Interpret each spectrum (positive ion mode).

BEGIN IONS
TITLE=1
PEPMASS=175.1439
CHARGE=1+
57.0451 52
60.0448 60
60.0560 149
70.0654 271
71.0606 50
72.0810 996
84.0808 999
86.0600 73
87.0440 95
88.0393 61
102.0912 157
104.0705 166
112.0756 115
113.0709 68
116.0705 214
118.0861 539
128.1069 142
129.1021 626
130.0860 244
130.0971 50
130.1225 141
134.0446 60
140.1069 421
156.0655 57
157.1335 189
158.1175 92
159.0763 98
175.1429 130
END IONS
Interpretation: Likely formula C8H18N2O2 ([M+H]+, ion C8H19N2O2+). Confidence 0.82. RT 0.3 min.
Fragment ions: m/z 175.1429 precursor; m/z 158.1175 C8H16NO2+ (NH3 lost); m/z 157.1335 C8H17N2O+ (H2O lost); m/z 140.1069 C8H14NO+ (H2O + NH3 lost); m/z 130.1225 C7H16NO+ (CH3NO lost); m/z 130.0860 C6H12NO2+ (C2H7N lost); m/z 129.1021 C6H13N2O+ (C2H6O lost); m/z 128.1069 C7H14NO+ (CH5NO lost); m/z 118.0861 C5H12NO2+ (C3H7N lost); m/z 116.0705 C5H10NO2+ (C3H9N lost); m/z 113.0709 C5H9N2O+ (C3H10O lost); m/z 112.0756 C6H10NO+ (C2H9NO lost); m/z 104.0705 C4H10NO2+ (C4H9N lost); m/z 102.0912 C5H12NO+ (C3H7NO lost); m/z 88.0393 C3H6NO2+ (C5H13N lost); m/z 87.0440 C4H7O2+ (C4H12N2 lost); m/z 86.0600 C4H8NO+ (C4H11NO lost); m/z 84.0808 C5H10N+ (C3H9NO2 lost); m/z 72.0810 C4H10N+; m/z 71.0606 C3H7N2+; m/z 70.0654 C4H8N+; m/z 60.0448 C2H6NO+; m/z 57.0451 C2H5N2+

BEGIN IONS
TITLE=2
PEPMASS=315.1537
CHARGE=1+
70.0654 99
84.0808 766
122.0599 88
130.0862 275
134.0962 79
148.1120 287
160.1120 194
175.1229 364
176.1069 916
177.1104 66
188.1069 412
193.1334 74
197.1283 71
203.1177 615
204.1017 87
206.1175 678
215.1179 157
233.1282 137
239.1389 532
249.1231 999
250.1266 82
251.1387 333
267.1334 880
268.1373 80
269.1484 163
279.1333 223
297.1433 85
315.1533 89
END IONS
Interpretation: Likely formula C14H22N2O6 ([M+H]+, ion C14H23N2O6+). Likely class: Carboxylic acids and derivatives. Confidence 0.95. RT 0.3 min.
Fragment ions: m/z 315.1533 precursor; m/z 297.1433 C14H21N2O5+ (H2O lost); m/z 279.1333 C14H19N2O4+ (2 H2O lost); m/z 269.1484 C13H21N2O4+ (CH2O2 lost); m/z 267.1334 C13H19N2O4+ (CH4O2 lost); m/z 251.1387 C13H19N2O3+ (CH2O2 + H2O lost); m/z 249.1231 C13H17N2O3+ (CH6O3 lost); m/z 239.1389 C12H19N2O3+ (C2H4O3 lost); m/z 233.1282 C13H17N2O2+ (CH6O4 lost); m/z 215.1179 C13H15N2O+; m/z 206.1175 C12H16NO2+; m/z 204.1017 C12H14NO2+; m/z 203.1177 C12H15N2O+; m/z 197.1283 C10H17N2O2+; m/z 193.1334 C11H17N2O+; m/z 188.1069 C12H14NO+; m/z 176.1069 C11H14NO+; m/z 175.1229 C11H15N2+; m/z 160.1120 C11H14N+; m/z 148.1120 C10H14N+; m/z 134.0962 C9H12N+; m/z 130.0862 C6H12NO2+; m/z 122.0599 C7H8NO+; m/z 84.0808 C5H10N+; m/z 70.0654 C4H8N+
Candidates for C14H22N2O6 [M+H]+, with the chance of each: NC(CCCCn1ccc(C(O)C(O)CO)c1C=O)C(=O)O (0.11); other (0.89)

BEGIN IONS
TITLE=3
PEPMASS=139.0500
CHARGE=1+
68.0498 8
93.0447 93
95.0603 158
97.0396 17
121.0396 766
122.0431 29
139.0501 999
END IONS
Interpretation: Urocanic acid, C6H6N2O2, [M+H]+, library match (level 2). SMILES O=C(O)C=Cc1cnc[nH]1. Class: Organoheterocyclic compounds > Azoles. RT 0.3 min.
Fragment ions: m/z 139.0501 precursor; m/z 121.0396 C6H5N2O+ (H2O lost); m/z 97.0396 C4H5N2O+ (C2H2O lost); m/z 95.0603 C5H7N2+ (CO2 lost); m/z 93.0447 C5H5N2+ (CH2O2 lost)

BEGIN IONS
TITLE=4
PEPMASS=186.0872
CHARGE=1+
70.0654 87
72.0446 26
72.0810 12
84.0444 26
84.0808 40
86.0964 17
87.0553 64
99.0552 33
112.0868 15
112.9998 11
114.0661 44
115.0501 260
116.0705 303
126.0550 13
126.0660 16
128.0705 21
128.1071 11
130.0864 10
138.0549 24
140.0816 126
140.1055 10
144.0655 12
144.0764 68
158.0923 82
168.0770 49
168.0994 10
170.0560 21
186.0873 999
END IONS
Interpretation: Ion formula probably C7H12N3O3+. Confidence 0.81. RT 0.3 min.
Fragment ions: m/z 186.0873 precursor; m/z 170.0560 C6H8N3O3+ (CH4 lost); m/z 168.0770 C7H10N3O2+ (H2O lost); m/z 158.0923 C6H12N3O2+ (CO lost); m/z 144.0764 C5H10N3O2+ (C2H2O lost); m/z 144.0655 C6H10NO3+ (CH2N2 lost); m/z 140.0816 C6H10N3O+ (CH2O2 lost); m/z 128.0705 C6H10NO2+ (CH2N2O lost); m/z 126.0660 C5H8N3O+ (C2H4O2 lost); m/z 126.0550 C6H8NO2+ (CH4N2O lost); m/z 116.0705 C5H10NO2+ (C2H2N2O lost); m/z 115.0501 C4H7N2O2+ (C3H5NO lost); m/z 114.0661 C4H8N3O+ (C3H4O2 lost); m/z 112.0868 C5H10N3+ (C2H2O3 lost); m/z 99.0552 C4H7N2O+ (C3H5NO2 lost); m/z 87.0553 C3H7N2O+ (C4H5NO2 lost); m/z 86.0964 C5H12N+ (C2N2O3 lost); m/z 84.0808 C5H10N+; m/z 84.0444 C4H6NO+; m/z 72.0446 C3H6NO+; m/z 70.0654 C4H8N+

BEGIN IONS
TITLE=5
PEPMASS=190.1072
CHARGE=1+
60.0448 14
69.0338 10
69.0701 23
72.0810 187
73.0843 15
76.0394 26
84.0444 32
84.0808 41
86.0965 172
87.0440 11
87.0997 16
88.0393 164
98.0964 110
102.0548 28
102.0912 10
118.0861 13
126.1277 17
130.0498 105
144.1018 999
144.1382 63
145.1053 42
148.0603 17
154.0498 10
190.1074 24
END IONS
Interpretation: Ion formula C8H16NO4+; adduct and structure open. Confidence 1.00. RT 0.4 min.
Fragment ions: m/z 190.1074 precursor; m/z 144.1018 C7H14NO2+ (CH2O2 lost); m/z 130.0498 C5H8NO3+ (C3H8O lost); m/z 98.0964 C6H12N+ (C2H4O4 lost); m/z 88.0393 C3H6NO2+; m/z 86.0965 C5H12N+; m/z 84.0808 C5H10N+; m/z 72.0810 C4H10N+

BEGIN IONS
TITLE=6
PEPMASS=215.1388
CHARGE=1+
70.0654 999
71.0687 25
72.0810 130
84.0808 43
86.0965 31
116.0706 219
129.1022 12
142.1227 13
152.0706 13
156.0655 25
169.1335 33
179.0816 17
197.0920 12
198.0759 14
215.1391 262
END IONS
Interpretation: Likely formula C10H18N2O3 ([M+H]+, ion C10H19N2O3+). Likely class: Carboxylic acids and derivatives. Confidence 0.99. RT 0.4 min.
Fragment ions: m/z 215.1391 precursor; m/z 116.0706 C5H10NO2+ (C5H9NO lost); m/z 84.0808 C5H10N+; m/z 72.0810 C4H10N+; m/z 70.0654 C4H8N+

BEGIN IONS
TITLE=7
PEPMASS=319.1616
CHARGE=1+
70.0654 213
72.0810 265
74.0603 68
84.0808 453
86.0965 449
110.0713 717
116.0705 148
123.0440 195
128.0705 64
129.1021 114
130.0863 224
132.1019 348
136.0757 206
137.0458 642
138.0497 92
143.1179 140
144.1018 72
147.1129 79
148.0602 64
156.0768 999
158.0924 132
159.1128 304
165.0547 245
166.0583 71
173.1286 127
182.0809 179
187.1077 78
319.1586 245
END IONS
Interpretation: Likely formula C12H22N4O6 ([M+H]+, ion C12H23N4O6+). Confidence 0.91. RT 0.3 min.
Fragment ions: m/z 319.1586 precursor; m/z 187.1077 C8H15N2O3+; m/z 182.0809 C9H12NO3+; m/z 173.1286 C8H17N2O2+; m/z 165.0547 C9H9O3+; m/z 159.1128 C7H15N2O2+; m/z 158.0924 C6H12N3O2+; m/z 156.0768 C6H10N3O2+; m/z 148.0602 C5H10NO4+; m/z 147.1129 C6H15N2O2+; m/z 144.1018 C7H14NO2+; m/z 143.1179 C7H15N2O+; m/z 137.0458 C5H5N4O+; m/z 136.0757 C8H10NO+; m/z 132.1019 C6H14NO2+; m/z 130.0863 C6H12NO2+; m/z 129.1021 C6H13N2O+; m/z 128.0705 C6H10NO2+; m/z 123.0440 C7H7O2+; m/z 116.0705 C5H10NO2+; m/z 110.0713 C5H8N3+; m/z 86.0965 C5H12N+; m/z 84.0808 C5H10N+; m/z 74.0603 C3H8NO+; m/z 72.0810 C4H10N+; m/z 70.0654 C4H8N+

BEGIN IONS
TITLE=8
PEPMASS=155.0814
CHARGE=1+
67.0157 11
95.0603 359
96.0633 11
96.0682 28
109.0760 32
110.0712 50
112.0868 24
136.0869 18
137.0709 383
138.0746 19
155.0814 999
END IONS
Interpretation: Ion formula C7H11N2O2+; adduct and structure open. Confidence 1.00. RT 0.3 min.
Fragment ions: m/z 155.0814 precursor; m/z 137.0709 C7H9N2O+ (H2O lost); m/z 109.0760 C6H9N2+ (CH2O2 lost); m/z 95.0603 C5H7N2+ (C2H4O2 lost)

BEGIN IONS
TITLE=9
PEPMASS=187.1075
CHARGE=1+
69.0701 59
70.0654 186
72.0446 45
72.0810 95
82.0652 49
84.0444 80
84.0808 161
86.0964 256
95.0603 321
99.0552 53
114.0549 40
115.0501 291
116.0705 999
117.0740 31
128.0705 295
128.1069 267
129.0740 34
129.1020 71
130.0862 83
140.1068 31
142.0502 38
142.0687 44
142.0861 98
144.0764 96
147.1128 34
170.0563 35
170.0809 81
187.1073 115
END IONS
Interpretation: Likely formula C8H14N2O3 ([M+H]+, ion C8H15N2O3+). Likely class: Carboxylic acids and derivatives. Confidence 0.93. RT 0.4 min.
Fragment ions: m/z 187.1073 precursor; m/z 170.0809 C8H12NO3+ (NH3 lost); m/z 142.0861 C7H12NO2+ (CH3NO lost); m/z 130.0862 C6H12NO2+ (C2H3NO lost); m/z 129.1020 C6H13N2O+ (C2H2O2 lost); m/z 128.1069 C7H14NO+ (CHNO2 lost); m/z 128.0705 C6H10NO2+ (C2H5NO lost); m/z 116.0705 C5H10NO2+ (C3H5NO lost); m/z 115.0501 C4H7N2O2+ (C4H8O lost); m/z 114.0549 C5H8NO2+ (C3H7NO lost); m/z 99.0552 C4H7N2O+ (C4H8O2 lost); m/z 95.0603 C5H7N2+ (C3H8O3 lost); m/z 86.0964 C5H12N+; m/z 84.0808 C5H10N+; m/z 84.0444 C4H6NO+; m/z 82.0652 C5H8N+; m/z 72.0810 C4H10N+; m/z 72.0446 C3H6NO+; m/z 70.0654 C4H8N+; m/z 69.0701 C5H9+
Candidates for C8H14N2O3 [M+H]+, with the chance of each: Alanyl-proline, CC(N)C(=O)N1CCCC1C(=O)O (0.47); 1-[2-(methylamino)acetyl]pyrrolidine-2-carboxylic acid, CNCC(=O)N1CCCC1C(=O)O (0.04); other (0.49)

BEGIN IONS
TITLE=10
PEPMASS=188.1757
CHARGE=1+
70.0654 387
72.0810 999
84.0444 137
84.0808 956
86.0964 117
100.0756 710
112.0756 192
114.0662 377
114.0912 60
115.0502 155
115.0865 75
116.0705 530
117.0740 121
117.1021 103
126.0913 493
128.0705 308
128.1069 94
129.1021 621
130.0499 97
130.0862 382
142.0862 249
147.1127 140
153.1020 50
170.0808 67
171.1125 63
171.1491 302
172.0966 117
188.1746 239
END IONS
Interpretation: [M+H]+, C9H21N3O, CC(=O)NCCCNCCCCN, N1-Acetylspermidine [level 2]. RT 0.3 min.
Fragment ions: m/z 188.1746 precursor; m/z 171.1491 C9H19N2O+ (NH3 lost); m/z 129.1021 C6H13N2O+ from *CNCCCNC(C)=O; m/z 117.1021 C5H13N2O+ from *NCCCNC(C)=O; m/z 114.0912 C6H12NO+ (C3H10N2 lost); m/z 100.0756 C5H10NO+ from *CCCNC(C)=O; m/z 86.0964 C5H12N+; m/z 84.0808 C5H10N+; m/z 84.0444 C4H6NO+; m/z 72.0810 C4H10N+ from *CCCCN; m/z 70.0654 C4H8N+

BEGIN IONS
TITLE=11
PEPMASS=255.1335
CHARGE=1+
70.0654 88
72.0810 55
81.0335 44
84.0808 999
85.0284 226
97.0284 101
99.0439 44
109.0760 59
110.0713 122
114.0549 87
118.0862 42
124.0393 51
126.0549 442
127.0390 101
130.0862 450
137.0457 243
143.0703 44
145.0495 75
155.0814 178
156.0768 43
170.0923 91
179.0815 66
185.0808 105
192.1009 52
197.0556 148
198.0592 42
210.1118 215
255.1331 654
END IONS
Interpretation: Likely formula C12H18N2O4 ([M+H]+, ion C12H19N2O4+). Confidence 0.92. RT 0.3 min.
Fragment ions: m/z 255.1331 precursor; m/z 210.1118 C11H16NO3+ (CH3NO lost); m/z 197.0556 C8H9N2O4+ (C4H10 lost); m/z 192.1009 C11H14NO2+ (CH5NO2 lost); m/z 185.0808 C9H13O4+ (C3H6N2 lost); m/z 179.0815 C9H11N2O2+ (C3H8O2 lost); m/z 155.0814 C7H11N2O2+; m/z 145.0495 C6H9O4+; m/z 143.0703 C7H11O3+; m/z 130.0862 C6H12NO2+; m/z 127.0390 C6H7O3+; m/z 126.0549 C6H8NO2+; m/z 124.0393 C6H6NO2+; m/z 118.0862 C5H12NO2+; m/z 114.0549 C5H8NO2+; m/z 109.0760 C6H9N2+; m/z 99.0439 C5H7O2+; m/z 97.0284 C5H5O2+; m/z 85.0284 C4H5O2+; m/z 84.0808 C5H10N+; m/z 81.0335 C5H5O+; m/z 72.0810 C4H10N+; m/z 70.0654 C4H8N+
Candidates for C12H18N2O4 [M+H]+, with the chance of each: Pyridosine, Cc1cc(=O)c(O)cn1CCCCC(N)C(=O)O (0.30); Cc1c(O)c(=O)ccn1CCCCC(N)C(=O)O (0.07); NC(CCCC[n+]1cc([O-])cc(CO)c1)C(=O)O (0.06); Furosine, NC(CCCCNCC(=O)c1ccco1)C(=O)O (0.03); Cc1cc(O)cc(=O)n1CCCCC(N)C(=O)O (in silico) (0.03); other (0.51)

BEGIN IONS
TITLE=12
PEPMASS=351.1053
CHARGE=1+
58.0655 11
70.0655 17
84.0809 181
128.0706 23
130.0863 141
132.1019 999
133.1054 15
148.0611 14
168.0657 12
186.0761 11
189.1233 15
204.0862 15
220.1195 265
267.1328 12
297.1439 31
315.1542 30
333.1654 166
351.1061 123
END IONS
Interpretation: No confident match or formula. RT 0.3 min.

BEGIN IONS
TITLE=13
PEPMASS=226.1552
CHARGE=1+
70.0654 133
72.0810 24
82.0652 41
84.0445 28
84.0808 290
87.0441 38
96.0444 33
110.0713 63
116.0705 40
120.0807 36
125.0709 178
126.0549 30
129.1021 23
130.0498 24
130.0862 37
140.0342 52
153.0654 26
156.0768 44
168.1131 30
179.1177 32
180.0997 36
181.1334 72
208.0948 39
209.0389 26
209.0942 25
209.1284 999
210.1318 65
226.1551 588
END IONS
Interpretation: Likely formula C11H19N3O2 ([M+H]+, ion C11H20N3O2+). Likely class: Carboxylic acids and derivatives. Confidence 0.92. RT 0.4 min.
Fragment ions: m/z 226.1551 precursor; m/z 209.1284 C11H17N2O2+ (NH3 lost); m/z 181.1334 C10H17N2O+ (CH3NO lost); m/z 156.0768 C6H10N3O2+ (C5H10 lost); m/z 125.0709 C6H9N2O+; m/z 116.0705 C5H10NO2+; m/z 110.0713 C5H8N3+; m/z 84.0808 C5H10N+; m/z 82.0652 C5H8N+; m/z 70.0654 C4H8N+
Candidates for C11H19N3O2 [M+H]+, with the chance of each: NCCCCC1NC(=O)C2CCCN2C1=O (0.40); other (0.60)

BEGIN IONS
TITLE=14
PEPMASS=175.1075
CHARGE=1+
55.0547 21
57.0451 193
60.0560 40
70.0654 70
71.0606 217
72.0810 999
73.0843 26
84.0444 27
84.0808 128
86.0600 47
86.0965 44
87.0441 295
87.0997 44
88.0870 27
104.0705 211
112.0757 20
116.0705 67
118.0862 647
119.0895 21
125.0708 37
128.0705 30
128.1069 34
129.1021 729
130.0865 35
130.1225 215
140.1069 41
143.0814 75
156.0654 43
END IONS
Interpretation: C7H14N2O3, [M+H]+: Gly-Val or an isomer (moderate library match). CC(C)C(NC(=O)CN)C(=O)O. RT 0.4 min.
Fragment ions: m/z 130.0865 C6H12NO2+ (CH3NO lost); m/z 129.1021 C6H13N2O+ (CH2O2 lost); m/z 128.0705 C6H10NO2+ (CH5NO lost); m/z 118.0862 C5H12NO2+ (C2H3NO lost); m/z 116.0705 C5H10NO2+ (C2H5NO lost); m/z 104.0705 C4H10NO2+ (C3H5NO lost); m/z 87.0441 C4H7O2+ (C3H8N2O lost); m/z 86.0965 C5H12N+ (C2H3NO3 lost); m/z 84.0808 C5H10N+ (C2H5NO3 lost); m/z 84.0444 C4H6NO+ (C3H9NO2 lost); m/z 72.0810 C4H10N+; m/z 70.0654 C4H8N+; m/z 55.0547 C4H7+

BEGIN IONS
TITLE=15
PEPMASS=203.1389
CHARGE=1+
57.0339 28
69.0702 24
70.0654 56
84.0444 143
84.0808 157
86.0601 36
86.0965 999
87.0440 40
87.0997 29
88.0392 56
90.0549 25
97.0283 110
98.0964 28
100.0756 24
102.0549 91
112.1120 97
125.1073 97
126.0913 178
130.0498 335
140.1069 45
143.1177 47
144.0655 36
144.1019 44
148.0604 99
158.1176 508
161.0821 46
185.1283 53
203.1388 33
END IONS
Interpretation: Likely formula C9H18N2O3 ([M+H]+, ion C9H19N2O3+). Likely class: Carboxylic acids and derivatives. Confidence 0.93. RT 0.4 min.
Fragment ions: m/z 203.1388 precursor; m/z 185.1283 C9H17N2O2+ (H2O lost); m/z 158.1176 C8H16NO2+ (CH3NO lost); m/z 144.1019 C7H14NO2+ (C2H5NO lost); m/z 143.1177 C7H15N2O+ (C2H4O2 lost); m/z 140.1069 C8H14NO+ (CH5NO2 lost); m/z 130.0498 C5H8NO3+ (C4H11N lost); m/z 126.0913 C7H12NO+ (C2H7NO2 lost); m/z 125.1073 C7H13N2+ (C2H6O3 lost); m/z 112.1120 C7H14N+ (C2H5NO3 lost); m/z 102.0549 C4H8NO2+; m/z 97.0283 C5H5O2+; m/z 88.0392 C3H6NO2+; m/z 86.0965 C5H12N+; m/z 84.0808 C5H10N+; m/z 84.0444 C4H6NO+; m/z 70.0654 C4H8N+
Candidates for C9H18N2O3 [M+H]+, with the chance of each: Leu-ala, CC(C)CC(N)C(=O)NC(C)C(=O)O (0.21); H-ile-ala-oh, CCC(C)C(N)C(=O)NC(C)C(=O)O (0.06); other (0.73)

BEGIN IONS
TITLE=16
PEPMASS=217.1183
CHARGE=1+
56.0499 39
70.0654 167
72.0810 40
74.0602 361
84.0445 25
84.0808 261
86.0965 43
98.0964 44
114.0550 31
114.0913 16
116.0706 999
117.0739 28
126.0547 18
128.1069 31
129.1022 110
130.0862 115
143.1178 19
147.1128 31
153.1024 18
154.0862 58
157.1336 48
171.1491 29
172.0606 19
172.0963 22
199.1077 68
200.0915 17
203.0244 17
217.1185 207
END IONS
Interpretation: Likely formula C9H16N2O4 ([M+H]+, ion C9H17N2O4+). Likely class: Carboxylic acids and derivatives. Confidence 0.98. RT 0.4 min.
Fragment ions: m/z 217.1185 precursor; m/z 199.1077 C9H15N2O3+ (H2O lost); m/z 154.0862 C8H12NO2+ (CH5NO2 lost); m/z 130.0862 C6H12NO2+ (C3H5NO2 lost); m/z 129.1022 C6H13N2O+ (C3H4O3 lost); m/z 116.0706 C5H10NO2+; m/z 98.0964 C6H12N+; m/z 86.0965 C5H12N+; m/z 84.0808 C5H10N+; m/z 74.0602 C3H8NO+; m/z 70.0654 C4H8N+
Candidates for C9H16N2O4 [M+H]+, with the chance of each: H-thr-pro-oh, CC(O)C(N)C(=O)N1CCCC1C(=O)O (0.46); other (0.54)

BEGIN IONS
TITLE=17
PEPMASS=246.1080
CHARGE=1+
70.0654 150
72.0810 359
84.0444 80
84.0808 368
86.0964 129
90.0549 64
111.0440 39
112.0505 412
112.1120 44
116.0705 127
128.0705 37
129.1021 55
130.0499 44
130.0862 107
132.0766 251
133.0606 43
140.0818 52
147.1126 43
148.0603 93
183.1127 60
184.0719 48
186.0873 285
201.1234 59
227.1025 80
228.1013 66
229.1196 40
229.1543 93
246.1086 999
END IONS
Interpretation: Ion formula C9H16N3O5+; adduct and structure open. Confidence 0.97. RT 0.3 min.
Fragment ions: m/z 246.1086 precursor; m/z 186.0873 C7H12N3O3+ (C2H4O2 lost); m/z 184.0719 C7H10N3O3+ (C2H6O2 lost); m/z 148.0603 C5H10NO4+ (C4H6N2O lost); m/z 147.1126 C6H15N2O2+ (C3HNO3 lost); m/z 140.0818 C6H10N3O+; m/z 133.0606 C4H9N2O3+; m/z 132.0766 C4H10N3O2+; m/z 130.0862 C6H12NO2+; m/z 130.0499 C5H8NO3+; m/z 129.1021 C6H13N2O+; m/z 128.0705 C6H10NO2+; m/z 116.0705 C5H10NO2+; m/z 112.1120 C7H14N+; m/z 112.0505 C4H6N3O+; m/z 111.0440 C6H7O2+; m/z 90.0549 C3H8NO2+; m/z 86.0964 C5H12N+; m/z 84.0808 C5H10N+; m/z 84.0444 C4H6NO+; m/z 72.0810 C4H10N+; m/z 70.0654 C4H8N+

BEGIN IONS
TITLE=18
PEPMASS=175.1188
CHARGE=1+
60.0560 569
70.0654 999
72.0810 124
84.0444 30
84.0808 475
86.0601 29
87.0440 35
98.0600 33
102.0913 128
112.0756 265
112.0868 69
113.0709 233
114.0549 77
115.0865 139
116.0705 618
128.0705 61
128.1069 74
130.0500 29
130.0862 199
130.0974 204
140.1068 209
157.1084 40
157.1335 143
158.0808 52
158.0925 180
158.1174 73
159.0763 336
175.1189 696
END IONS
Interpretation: [M+H]+ of C6H14N4O2. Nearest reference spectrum Arginine, O=C(O)C(N)CCCNC(=N)N; the fit is partial, so an isomer is as likely. RT 0.3 min.
Fragment ions: m/z 175.1189 precursor; m/z 158.0925 C6H12N3O2+ (NH3 lost); m/z 157.1084 C6H13N4O+ (H2O lost); m/z 130.0974 C5H12N3O+ (CH3NO lost); m/z 116.0705 C5H10NO2+ (CH5N3 lost); m/z 115.0865 C5H11N2O+ (CH4N2O lost); m/z 113.0709 C5H9N2O+ (CH6N2O lost); m/z 112.0868 C5H10N3+ (CH5NO2 lost); m/z 98.0600 C5H8NO+ (CH7N3O lost); m/z 72.0810 C4H10N+; m/z 70.0654 C4H8N+

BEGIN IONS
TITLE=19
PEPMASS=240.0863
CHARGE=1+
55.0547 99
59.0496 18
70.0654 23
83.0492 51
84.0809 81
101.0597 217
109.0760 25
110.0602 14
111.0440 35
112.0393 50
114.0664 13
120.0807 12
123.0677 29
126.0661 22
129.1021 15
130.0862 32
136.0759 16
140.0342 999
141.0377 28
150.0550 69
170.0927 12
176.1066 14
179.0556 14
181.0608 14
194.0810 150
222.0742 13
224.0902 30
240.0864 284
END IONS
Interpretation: Likely formula C11H13NO5 ([M+H]+, ion C11H14NO5+). Likely class: Pyridines and derivatives. Confidence 0.98. RT 0.4 min.
Fragment ions: m/z 240.0864 precursor; m/z 194.0810 C10H12NO3+ (CH2O2 lost); m/z 150.0550 C8H8NO2+ (C3H6O3 lost); m/z 140.0342 C6H6NO3+; m/z 112.0393 C5H6NO2+; m/z 101.0597 C5H9O2+; m/z 84.0809 C5H10N+; m/z 83.0492 C5H7O+; m/z 55.0547 C4H7+

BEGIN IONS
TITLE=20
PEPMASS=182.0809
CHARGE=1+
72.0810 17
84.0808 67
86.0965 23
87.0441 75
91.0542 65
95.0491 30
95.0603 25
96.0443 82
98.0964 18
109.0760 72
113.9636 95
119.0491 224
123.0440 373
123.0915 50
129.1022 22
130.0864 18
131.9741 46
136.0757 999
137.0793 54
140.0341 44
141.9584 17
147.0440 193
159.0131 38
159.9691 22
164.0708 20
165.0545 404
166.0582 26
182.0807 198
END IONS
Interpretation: Formula C9H11NO3, ion [M+H]+. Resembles Tyrosine (NC(Cc1ccc(O)cc1)C(=O)O) but not peak for peak; possibly an isomer. Class: Organic acids and derivatives > Carboxylic acids and derivatives. RT 0.3 min.
Fragment ions: m/z 182.0807 precursor; m/z 165.0545 C9H9O3+ (NH3 lost); m/z 147.0440 C9H7O2+ (H2O + NH3 lost); m/z 136.0757 C8H10NO+ (CH2O2 lost); m/z 123.0440 C7H7O2+ (C2H5NO lost); m/z 119.0491 C8H7O+ (CH5NO2 lost); m/z 95.0491 C6H7O+ (C3H5NO2 lost); m/z 91.0542 C7H7+ (C2H5NO3 lost)

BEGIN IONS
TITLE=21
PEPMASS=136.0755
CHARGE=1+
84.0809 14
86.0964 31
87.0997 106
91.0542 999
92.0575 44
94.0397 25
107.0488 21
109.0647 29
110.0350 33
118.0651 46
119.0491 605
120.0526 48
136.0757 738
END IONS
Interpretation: Ion formula C8H10NO+; adduct and structure open. Possibly formed in the source. Confidence 1.00. RT 0.4 min.
Fragment ions: m/z 136.0757 precursor; m/z 119.0491 C8H7O+ (NH3 lost); m/z 118.0651 C8H8N+ (H2O lost); m/z 91.0542 C7H7+ (CH3NO lost)

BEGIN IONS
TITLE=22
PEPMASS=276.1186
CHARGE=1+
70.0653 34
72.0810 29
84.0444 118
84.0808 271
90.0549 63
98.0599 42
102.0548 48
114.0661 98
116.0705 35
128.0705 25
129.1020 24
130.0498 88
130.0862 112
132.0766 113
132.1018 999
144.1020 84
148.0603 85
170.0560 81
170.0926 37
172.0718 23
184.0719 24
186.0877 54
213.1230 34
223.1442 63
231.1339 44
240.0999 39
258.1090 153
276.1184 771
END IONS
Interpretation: Ion formula probably C10H18N3O6+. Confidence 0.81. RT 0.3 min.
Fragment ions: m/z 276.1184 precursor; m/z 258.1090 C10H16N3O5+ (H2O lost); m/z 186.0877 C7H12N3O3+ (C3H6O3 lost); m/z 170.0560 C6H8N3O3+; m/z 148.0603 C5H10NO4+; m/z 144.1020 C7H14NO2+; m/z 132.1018 C6H14NO2+; m/z 132.0766 C4H10N3O2+; m/z 130.0862 C6H12NO2+; m/z 130.0498 C5H8NO3+; m/z 114.0661 C4H8N3O+; m/z 102.0548 C4H8NO2+; m/z 98.0599 C5H8NO+; m/z 90.0549 C3H8NO2+; m/z 84.0808 C5H10N+; m/z 84.0444 C4H6NO+

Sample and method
Source: Homo sapiens
Instrument: Q Exactive
Material: stool
Method: C18 RP UHPLC positive, Q Exactive
Treatment: stored dry (no buffer)
Study: Neurogerm Core buffer-stored samples.
Repository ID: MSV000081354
